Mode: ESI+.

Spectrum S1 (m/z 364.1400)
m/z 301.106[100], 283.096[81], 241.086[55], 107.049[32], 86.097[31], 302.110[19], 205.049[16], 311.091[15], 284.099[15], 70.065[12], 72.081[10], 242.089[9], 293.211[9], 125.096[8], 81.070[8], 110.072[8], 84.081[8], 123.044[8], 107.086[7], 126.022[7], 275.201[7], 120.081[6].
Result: Composition C18H22NO7+; not identified further. Confidence 0.97. Elutes at 155 s.
Assigned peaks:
- 311.091 C18H15O5+ loss of 2 H2O + NH3
- 301.106 C17H17O5+ loss of CH5NO2
- 283.096 C17H15O4+ loss of CH7NO3
- 241.086 C15H13O3+
- 205.049 C11H9O4+
- 125.096 C8H13O+
- 123.044 C7H7O2+
- 107.086 C8H11+
- 107.049 C7H7O+
- 81.070 C6H9+

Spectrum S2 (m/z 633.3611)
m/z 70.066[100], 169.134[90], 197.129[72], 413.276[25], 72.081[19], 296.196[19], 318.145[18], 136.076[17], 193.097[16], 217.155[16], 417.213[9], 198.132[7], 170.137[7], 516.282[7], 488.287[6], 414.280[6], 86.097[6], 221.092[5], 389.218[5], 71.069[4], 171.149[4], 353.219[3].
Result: Likely formula C31H48N6O8 ([M+H]+, ion C31H49N6O8+). Confidence 0.95. Elutes at 155 s.
Structure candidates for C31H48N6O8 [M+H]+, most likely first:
- CC(C)C(NC(=O)C(NC(=O)C(NC(=O)C1CCCN1C(=O)C(Cc1ccc(O)cc1)NC(=O)CN)C(C)C)C(C)C)C(=O)O (in silico) (22%)
- other (78%)
Assigned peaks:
- 516.282 C26H38N5O6+
- 417.213 C21H29N4O5+
- 413.276 C20H37N4O5+
- 318.145 C16H20N3O4+
- 296.196 C15H26N3O3+
- 221.092 C11H13N2O3+
- 217.155 C10H21N2O3+
- 197.129 C10H17N2O2+
- 193.097 C10H13N2O2+
- 169.134 C9H17N2O+
- 136.076 C8H10NO+
- 86.097 C5H12N+
- 72.081 C4H10N+
- 70.066 C4H8N+

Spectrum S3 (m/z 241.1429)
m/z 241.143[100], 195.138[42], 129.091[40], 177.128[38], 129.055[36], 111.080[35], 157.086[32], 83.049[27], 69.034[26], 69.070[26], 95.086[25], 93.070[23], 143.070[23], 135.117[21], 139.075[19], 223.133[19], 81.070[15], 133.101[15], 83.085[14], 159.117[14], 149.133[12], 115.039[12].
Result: Ion C13H21O4+; neutral C13H20O4, RDBE 4; structure open. Elutes at 160 s.
Assigned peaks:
- 241.143 C13H21O4+ (precursor)
- 223.133 C13H19O3+ loss of H2O
- 195.138 C12H19O2+ loss of CH2O2
- 177.128 C12H17O+ loss of CH2O2 + H2O
- 159.117 C12H15+ loss of CH6O4
- 157.086 C8H13O3+ loss of C5H8O
- 149.133 C11H17+ loss of C2H4O4
- 143.070 C7H11O3+ loss of C6H10O
- 139.075 C8H11O2+
- 135.117 C10H15+
- 133.101 C10H13+
- 129.091 C7H13O2+
- 129.055 C6H9O3+
- 115.039 C5H7O3+
- 111.080 C7H11O+
- 95.086 C7H11+
- 93.070 C7H9+
- 83.085 C6H11+
- 83.049 C5H7O+
- 81.070 C6H9+
- 69.070 C5H9+
- 69.034 C4H5O+

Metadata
Organism: Mus musculus
Acquired on: Q Exactive
Preparation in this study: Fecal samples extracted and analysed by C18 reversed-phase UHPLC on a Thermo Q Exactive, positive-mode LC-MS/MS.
Medium: regular chow diet
Strain: C57BL/6N
Latitude and longitude as deposited: 42.06 N, 87.67 W
Material: feces
Time: day 4 of sleep disruption
Treatment: control (no sleep disruption)
Method: C18 RP UHPLC, Q Exactive, positive mode
Title: ONR MouseStudy
